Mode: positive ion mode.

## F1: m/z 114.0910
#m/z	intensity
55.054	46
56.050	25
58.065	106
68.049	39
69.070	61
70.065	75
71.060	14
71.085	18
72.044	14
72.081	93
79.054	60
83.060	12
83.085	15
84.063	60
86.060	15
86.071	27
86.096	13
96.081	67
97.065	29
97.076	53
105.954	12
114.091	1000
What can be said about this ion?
Ion formula C6H12NO+; adduct and structure open. RT 4.8 min.
Annotated peaks: 55.054 C4H7+; 56.050 C3H6N+; 58.065 C3H8N+; 68.049 C4H6N+; 69.070 C5H9+; 70.065 C4H8N+; 71.085 C5H11+; 72.044 C3H6NO+; 72.081 C4H10N+; 79.054 C6H7+; 86.060 C4H8NO+; 86.096 C5H12N+; 96.081 C6H10N+; 97.065 C6H9O+; 114.091 C6H12NO+ (precursor)

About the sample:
Source: Mus musculus
Acquired on: Q Exactive
Preparation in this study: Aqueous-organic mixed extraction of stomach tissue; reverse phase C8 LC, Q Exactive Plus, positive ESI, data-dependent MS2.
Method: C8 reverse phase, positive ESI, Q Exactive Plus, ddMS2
Material: stomach tissue
Title: Mice GIMap Stomach Positive
